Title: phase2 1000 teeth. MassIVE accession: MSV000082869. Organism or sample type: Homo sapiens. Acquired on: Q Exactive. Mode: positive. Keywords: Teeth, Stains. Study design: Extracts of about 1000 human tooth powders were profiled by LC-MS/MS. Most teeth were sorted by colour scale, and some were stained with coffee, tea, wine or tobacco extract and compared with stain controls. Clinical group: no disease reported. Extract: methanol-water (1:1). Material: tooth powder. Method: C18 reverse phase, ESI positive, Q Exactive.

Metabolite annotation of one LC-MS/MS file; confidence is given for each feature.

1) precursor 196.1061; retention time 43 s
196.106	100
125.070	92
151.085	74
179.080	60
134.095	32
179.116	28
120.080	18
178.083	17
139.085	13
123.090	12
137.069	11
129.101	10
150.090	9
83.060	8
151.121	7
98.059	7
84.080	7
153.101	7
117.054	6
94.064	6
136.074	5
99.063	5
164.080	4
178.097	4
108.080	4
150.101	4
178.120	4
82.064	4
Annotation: Best ion formula, uncertain: C9H14N3O2+. Estimated probability 0.89.
Peak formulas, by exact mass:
83.060 C4H7N2+
84.080 C5H10N+
94.064 C6H8N+
98.059 C5H8NO+
108.080 C7H10N+
120.080 C8H10N+
123.090 C7H11N2+
125.070 C6H9N2O+
129.101 C6H13N2O+
136.074 C8H10NO+
137.069 C7H9N2O+
139.085 C7H11N2O+
150.101 C8H12N3+
151.085 C8H11N2O+
153.101 C8H13N2O+
164.080 C8H10N3O+
179.080 C9H11N2O2+
196.106 C9H14N3O2+ (precursor)

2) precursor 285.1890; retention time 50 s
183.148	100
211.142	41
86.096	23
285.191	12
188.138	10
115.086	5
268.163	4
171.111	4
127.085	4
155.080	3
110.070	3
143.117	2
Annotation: [M+H]+ of C13H24N4O3: Melanocyte-inhibiting factor, CC(C)CC(NC(=O)C1CCCN1)C(=O)NCC(N)=O, or an isomer much like it. Class: Carboxylic acids and derivatives. Estimated probability 0.99.
Structure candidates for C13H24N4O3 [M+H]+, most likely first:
Melanocyte-inhibiting factor, CC(C)CC(NC(=O)C1CCCN1)C(=O)NCC(N)=O (0.14)
none of these (0.86)
Peak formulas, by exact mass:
86.096 C5H12N+
115.086 C5H11N2O+
171.111 C8H15N2O2+
183.148 C10H19N2O+
188.138 C8H18N3O2+
211.142 C11H19N2O2+
268.163 C13H22N3O3+
285.191 C13H25N4O3+ (precursor)

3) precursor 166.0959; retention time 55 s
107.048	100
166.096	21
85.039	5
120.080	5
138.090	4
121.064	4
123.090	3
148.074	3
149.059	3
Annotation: Ion C8H12N3O+, likely [M+H]+ of C8H11N3O; structure open. Estimated probability 0.92.
Structure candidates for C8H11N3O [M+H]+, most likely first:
2-[(4-hydroxyphenyl)methyl]guanidine, NC(N)=NCc1ccc(O)cc1 (0.15)
CN=NNCc1ccc(O)cc1 (in silico) (0.08)
none of these (0.77)
Peak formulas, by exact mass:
85.039 C3H5N2O+
107.048 C7H7O+
166.096 C8H12N3O+ (precursor)

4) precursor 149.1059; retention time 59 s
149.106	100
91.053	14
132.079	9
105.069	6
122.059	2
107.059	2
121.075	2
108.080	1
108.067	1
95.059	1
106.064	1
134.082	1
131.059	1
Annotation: Composition C9H13N2+; not identified further. Estimated probability 0.99.
Peak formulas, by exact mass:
91.053 C7H7+
95.059 C5H7N2+
105.069 C8H9+
106.064 C7H8N+
107.059 C6H7N2+
108.080 C7H10N+
121.075 C7H9N2+
132.079 C9H10N+
149.106 C9H13N2+ (precursor)

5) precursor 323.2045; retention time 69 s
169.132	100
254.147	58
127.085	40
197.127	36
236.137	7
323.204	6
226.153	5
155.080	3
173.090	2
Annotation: Best ion formula, uncertain: C16H27N4O3+. Estimated probability 0.83.
Peak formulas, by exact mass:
127.085 C6H11N2O+
169.132 C9H17N2O+
197.127 C10H17N2O2+
226.153 C11H20N3O2+
236.137 C12H18N3O2+
254.147 C12H20N3O3+
323.204 C16H27N4O3+ (precursor)

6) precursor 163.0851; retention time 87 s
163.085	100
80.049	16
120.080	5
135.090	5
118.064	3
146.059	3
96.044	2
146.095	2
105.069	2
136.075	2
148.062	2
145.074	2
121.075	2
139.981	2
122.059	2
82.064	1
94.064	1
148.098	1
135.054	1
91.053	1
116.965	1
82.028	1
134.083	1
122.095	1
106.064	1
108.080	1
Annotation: Composition C9H11N2O+; not identified further. Estimated probability 0.99.
Structure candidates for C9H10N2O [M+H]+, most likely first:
demethylcotinine, O=C1CCC(c2cccnc2)N1 (0.07)
N-cyclopropylpyridine-3-carboxamide, O=C(NC1CC1)c1cccnc1 (0.04)
none of these (0.89)
Peak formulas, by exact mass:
80.049 C5H6N+
82.028 C4H4NO+
82.064 C5H8N+
91.053 C7H7+
94.064 C6H8N+
96.044 C5H6NO+
105.069 C8H9+
118.064 C8H8N+
120.080 C8H10N+
121.075 C7H9N2+
122.059 C7H8NO+
135.054 C7H7N2O+
135.090 C8H11N2+
136.075 C8H10NO+
145.074 C9H9N2+
146.059 C9H8NO+
148.062 C8H8N2O+•
163.085 C9H11N2O+ (precursor)

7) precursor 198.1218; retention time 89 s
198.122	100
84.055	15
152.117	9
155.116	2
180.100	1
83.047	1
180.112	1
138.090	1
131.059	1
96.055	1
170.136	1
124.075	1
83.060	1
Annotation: Ion C9H16N3O2+, likely [M+H]+ of C9H15N3O2; structure open. Estimated probability 0.95.
Structure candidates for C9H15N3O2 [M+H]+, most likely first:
CC(C)CC(Nc1ncc[nH]1)C(=O)O (in silico) (0.11)
CCC(C)C(Nc1ncc[nH]1)C(=O)O (in silico) (0.07)
none of these (0.82)
Peak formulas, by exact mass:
84.055 C3H6N3+
96.055 C4H6N3+
131.059 C8H7N2+
138.090 C8H12NO+
152.117 C8H14N3+
155.116 C8H15N2O+
180.112 C9H14N3O+
198.122 C9H16N3O2+ (precursor)

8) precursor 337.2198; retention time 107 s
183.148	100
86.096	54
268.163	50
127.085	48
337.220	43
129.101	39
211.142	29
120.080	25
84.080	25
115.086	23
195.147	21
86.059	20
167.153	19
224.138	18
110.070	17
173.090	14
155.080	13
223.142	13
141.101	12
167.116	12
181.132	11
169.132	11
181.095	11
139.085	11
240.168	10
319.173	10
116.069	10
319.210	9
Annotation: C17H29N4O3+ fits the precursor and fragments; [M+H]+ of C17H28N4O3. Structure not assigned.
Peak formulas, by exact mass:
84.080 C5H10N+
86.059 C4H8NO+
86.096 C5H12N+
110.070 C5H8N3+
115.086 C5H11N2O+
116.069 C5H10NO2+
120.080 C8H10N+
127.085 C6H11N2O+
129.101 C6H13N2O+
139.085 C7H11N2O+
141.101 C7H13N2O+
155.080 C7H11N2O2+
167.116 C9H15N2O+
167.153 C10H19N2+
169.132 C9H17N2O+
173.090 C7H13N2O3+
181.095 C9H13N2O2+
181.132 C10H17N2O+
183.148 C10H19N2O+
195.147 C11H19N2O+
211.142 C11H19N2O2+
223.142 C12H19N2O2+
224.138 C11H18N3O2+
240.168 C12H22N3O2+
268.163 C13H22N3O3+
319.210 C17H27N4O2+
337.220 C17H29N4O3+ (precursor)

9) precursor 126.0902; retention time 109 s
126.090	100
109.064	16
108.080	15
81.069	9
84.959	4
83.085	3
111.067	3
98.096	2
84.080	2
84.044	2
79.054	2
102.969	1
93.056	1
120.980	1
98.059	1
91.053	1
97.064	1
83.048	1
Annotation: Ion C7H12NO+, likely [M+H]+ of C7H11NO; structure open. Estimated probability 0.83.
Peak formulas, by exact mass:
79.054 C6H7+
81.069 C6H9+
83.085 C6H11+
84.044 C4H6NO+
84.080 C5H10N+
98.059 C5H8NO+
98.096 C6H12N+
108.080 C7H10N+
109.064 C7H9O+
126.090 C7H12NO+ (precursor)

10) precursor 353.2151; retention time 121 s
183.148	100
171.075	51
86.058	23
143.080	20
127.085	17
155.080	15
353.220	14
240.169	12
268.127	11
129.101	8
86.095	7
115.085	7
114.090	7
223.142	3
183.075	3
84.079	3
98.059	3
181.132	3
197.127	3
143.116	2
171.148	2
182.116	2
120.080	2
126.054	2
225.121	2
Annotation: Ion C17H29N4O4+, likely [M+H]+ of C17H28N4O4; structure open. Estimated probability 0.81.
Peak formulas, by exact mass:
86.058 C4H8NO+
86.095 C5H12N+
114.090 C6H12NO+
115.085 C5H11N2O+
127.085 C6H11N2O+
129.101 C6H13N2O+
143.080 C6H11N2O2+
155.080 C7H11N2O2+
171.075 C7H11N2O3+
183.148 C10H19N2O+
240.169 C12H22N3O2+
268.127 C12H18N3O4+

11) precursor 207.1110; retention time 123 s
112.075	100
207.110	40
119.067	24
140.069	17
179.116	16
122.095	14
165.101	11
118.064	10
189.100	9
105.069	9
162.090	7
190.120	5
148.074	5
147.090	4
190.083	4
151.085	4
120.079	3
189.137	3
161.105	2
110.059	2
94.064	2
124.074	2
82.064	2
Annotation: Composition C11H15N2O2+; not identified further. Estimated probability 0.97.
Peak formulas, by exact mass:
105.069 C8H9+
112.075 C6H10NO+
118.064 C8H8N+
122.095 C8H12N+
140.069 C7H10NO2+
147.090 C9H11N2+
148.074 C9H10NO+
162.090 C10H12NO+
165.101 C9H13N2O+
179.116 C10H15N2O+
189.100 C11H13N2O+
207.110 C11H15N2O2+ (precursor)

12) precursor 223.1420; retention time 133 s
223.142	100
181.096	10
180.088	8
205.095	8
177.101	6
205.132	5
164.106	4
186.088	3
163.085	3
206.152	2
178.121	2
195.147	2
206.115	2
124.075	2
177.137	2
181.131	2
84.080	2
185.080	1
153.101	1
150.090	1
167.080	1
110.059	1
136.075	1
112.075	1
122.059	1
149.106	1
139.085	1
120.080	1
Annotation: Composition C12H19N2O2+; not identified further. Estimated probability 0.99.
Peak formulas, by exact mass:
84.080 C5H10N+
110.059 C6H8NO+
112.075 C6H10NO+
120.080 C8H10N+
122.059 C7H8NO+
124.075 C7H10NO+
136.075 C8H10NO+
139.085 C7H11N2O+
149.106 C9H13N2+
150.090 C9H12NO+
153.101 C8H13N2O+
163.085 C9H11N2O+
164.106 C10H14NO+
167.080 C8H11N2O2+
177.101 C10H13N2O+
177.137 C11H17N2+
178.121 C11H16NO+
180.088 C9H12N2O2+•
181.096 C9H13N2O2+
181.131 C10H17N2O+
195.147 C11H19N2O+
205.132 C12H17N2O+
206.115 C12H16NO2+
223.142 C12H19N2O2+ (precursor)

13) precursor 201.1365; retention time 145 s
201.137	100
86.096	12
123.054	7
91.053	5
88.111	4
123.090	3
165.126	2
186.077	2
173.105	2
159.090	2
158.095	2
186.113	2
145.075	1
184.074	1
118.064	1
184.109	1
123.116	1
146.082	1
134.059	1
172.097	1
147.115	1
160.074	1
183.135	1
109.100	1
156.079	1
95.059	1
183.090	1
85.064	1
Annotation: Composition C13H17N2+; not identified further. Estimated probability 0.99.
Peak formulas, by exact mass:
86.096 C5H12N+
91.053 C7H7+
95.059 C5H7N2+
109.100 C8H13+
118.064 C8H8N+
123.090 C7H11N2+
123.116 C9H15+
145.075 C9H9N2+
147.115 C11H15+
156.079 C11H10N+
158.095 C11H12N+
159.090 C10H11N2+
173.105 C11H13N2+
186.113 C12H14N2+•
201.137 C13H17N2+ (precursor)

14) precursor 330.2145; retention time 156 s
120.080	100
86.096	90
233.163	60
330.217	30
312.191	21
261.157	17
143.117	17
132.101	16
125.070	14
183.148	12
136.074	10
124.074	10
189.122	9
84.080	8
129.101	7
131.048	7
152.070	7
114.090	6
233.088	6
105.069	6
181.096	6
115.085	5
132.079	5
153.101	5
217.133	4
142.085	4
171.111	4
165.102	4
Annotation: Composition C19H28N3O2+; not identified further. Estimated probability 0.97.
Peak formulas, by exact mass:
84.080 C5H10N+
86.096 C5H12N+
105.069 C8H9+
114.090 C6H12NO+
115.085 C5H11N2O+
120.080 C8H10N+
124.074 C7H10NO+
125.070 C6H9N2O+
129.101 C6H13N2O+
131.048 C9H7O+
132.079 C9H10N+
132.101 C6H14NO2+
136.074 C8H10NO+
142.085 C7H12NO2+
143.117 C7H15N2O+
152.070 C8H10NO2+
153.101 C8H13N2O+
181.096 C9H13N2O2+
183.148 C10H19N2O+
233.163 C14H21N2O+
261.157 C15H21N2O2+
330.217 C19H28N3O2+ (precursor)

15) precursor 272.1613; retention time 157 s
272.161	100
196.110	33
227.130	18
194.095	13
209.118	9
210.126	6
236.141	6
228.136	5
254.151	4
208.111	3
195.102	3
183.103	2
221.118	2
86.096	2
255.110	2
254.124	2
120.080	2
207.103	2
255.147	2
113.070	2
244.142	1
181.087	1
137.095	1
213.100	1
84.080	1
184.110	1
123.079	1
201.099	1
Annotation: Ion C17H22NO2+, likely [M+H]+ of C17H21NO2; structure open. Estimated probability 0.98.
Peak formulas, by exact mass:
86.096 C5H12N+
120.080 C8H10N+
137.095 C9H13O+
194.095 C14H12N+
196.110 C14H14N+
208.111 C15H14N+
209.118 C15H15N+•
210.126 C15H16N+
236.141 C17H18N+
254.151 C17H20NO+
272.161 C17H22NO2+ (precursor)

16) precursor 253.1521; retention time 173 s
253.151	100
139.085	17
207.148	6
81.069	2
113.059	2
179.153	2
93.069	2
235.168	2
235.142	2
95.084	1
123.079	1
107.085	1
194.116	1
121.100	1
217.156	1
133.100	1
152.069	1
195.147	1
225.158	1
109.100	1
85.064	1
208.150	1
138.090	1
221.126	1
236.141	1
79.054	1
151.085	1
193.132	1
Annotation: Composition C13H21N2O3+; not identified further. Estimated probability 0.98.
Peak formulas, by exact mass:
79.054 C6H7+
81.069 C6H9+
85.064 C5H9O+
93.069 C7H9+
95.084 C7H11+
107.085 C8H11+
109.100 C8H13+
113.059 C6H9O2+
121.100 C9H13+
123.079 C8H11O+
133.100 C10H13+
138.090 C8H12NO+
139.085 C7H11N2O+
151.085 C8H11N2O+
152.069 C8H10NO2+
179.153 C11H19N2+
193.132 C11H17N2O+
194.116 C11H16NO2+
195.147 C11H19N2O+
207.148 C12H19N2O+
221.126 C12H17N2O2+
225.158 C12H21N2O2+
235.142 C13H19N2O2+
253.151 C13H21N2O3+ (precursor)

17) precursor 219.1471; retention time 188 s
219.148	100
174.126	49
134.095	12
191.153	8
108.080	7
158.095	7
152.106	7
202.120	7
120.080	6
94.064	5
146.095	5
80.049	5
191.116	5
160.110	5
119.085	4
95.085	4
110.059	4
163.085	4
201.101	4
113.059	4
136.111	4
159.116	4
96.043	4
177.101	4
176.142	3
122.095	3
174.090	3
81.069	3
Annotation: Ion C13H19N2O+, likely [M+H]+ of C13H18N2O; structure open. Estimated probability 0.80.
Peak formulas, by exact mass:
80.049 C5H6N+
81.069 C6H9+
94.064 C6H8N+
95.085 C7H11+
96.043 C5H6NO+
108.080 C7H10N+
110.059 C6H8NO+
119.085 C9H11+
120.080 C8H10N+
122.095 C8H12N+
134.095 C9H12N+
136.111 C9H14N+
146.095 C10H12N+
152.106 C9H14NO+
158.095 C11H12N+
159.116 C12H15+
160.110 C11H14N+
163.085 C9H11N2O+
174.090 C11H12NO+
174.126 C12H16N+
176.142 C12H18N+
177.101 C10H13N2O+
191.116 C11H15N2O+
191.153 C12H19N2+
202.120 C13H16NO+
219.148 C13H19N2O+ (precursor)

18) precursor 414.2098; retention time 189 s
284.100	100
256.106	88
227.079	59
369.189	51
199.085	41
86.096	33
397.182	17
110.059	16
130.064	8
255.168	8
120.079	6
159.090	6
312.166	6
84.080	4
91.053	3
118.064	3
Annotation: Composition C21H28N5O4+; not identified further. Class: Carboxylic acids and derivatives. Estimated probability 0.99.
Peak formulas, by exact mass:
86.096 C5H12N+
110.059 C6H8NO+
120.079 C8H10N+
130.064 C9H8N+
159.090 C10H11N2+
199.085 C12H11N2O+
227.079 C13H11N2O2+
255.168 C13H23N2O3+
256.106 C14H14N3O2+
284.100 C15H14N3O3+
369.189 C20H25N4O3+
397.182 C21H25N4O4+

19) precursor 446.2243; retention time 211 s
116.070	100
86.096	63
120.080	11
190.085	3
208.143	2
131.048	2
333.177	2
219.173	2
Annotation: Ion C23H32N3O6+, likely [M+H]+ of C23H31N3O6; structure open. Estimated probability 0.91.
Peak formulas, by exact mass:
86.096 C5H12N+
116.070 C5H10NO2+
120.080 C8H10N+

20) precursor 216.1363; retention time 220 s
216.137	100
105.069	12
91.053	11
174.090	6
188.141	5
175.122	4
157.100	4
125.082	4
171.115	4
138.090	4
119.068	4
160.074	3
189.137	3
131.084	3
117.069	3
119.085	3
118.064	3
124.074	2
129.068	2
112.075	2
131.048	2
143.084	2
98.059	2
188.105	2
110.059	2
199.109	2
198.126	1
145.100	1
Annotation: Ion C14H18NO+, likely [M+H]+ of C14H17NO; structure open. Estimated probability 0.81.
Peak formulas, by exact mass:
91.053 C7H7+
98.059 C5H8NO+
105.069 C8H9+
110.059 C6H8NO+
112.075 C6H10NO+
117.069 C9H9+
118.064 C8H8N+
119.085 C9H11+
124.074 C7H10NO+
129.068 C10H9+
131.048 C9H7O+
131.084 C10H11+
138.090 C8H12NO+
143.084 C11H11+
145.100 C11H13+
157.100 C12H13+
160.074 C10H10NO+
171.115 C13H15+
174.090 C11H12NO+
188.105 C12H14NO+
188.141 C13H18N+
198.126 C14H16N+
199.109 C14H15O+
216.137 C14H18NO+ (precursor)

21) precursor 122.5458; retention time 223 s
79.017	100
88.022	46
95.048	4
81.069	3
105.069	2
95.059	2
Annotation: Not annotated.

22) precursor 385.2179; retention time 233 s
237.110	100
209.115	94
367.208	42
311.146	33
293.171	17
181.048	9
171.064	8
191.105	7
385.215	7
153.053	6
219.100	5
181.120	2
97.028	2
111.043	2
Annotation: Composition C20H33O7+; not identified further. Estimated probability 0.98.
Peak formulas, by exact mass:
153.053 C8H9O3+
171.064 C8H11O4+
181.048 C9H9O4+
191.105 C12H15O2+
209.115 C12H17O3+
237.110 C13H17O4+
293.171 C17H25O4+
311.146 C16H23O6+
367.208 C20H31O6+
385.215 C20H33O7+ (precursor)
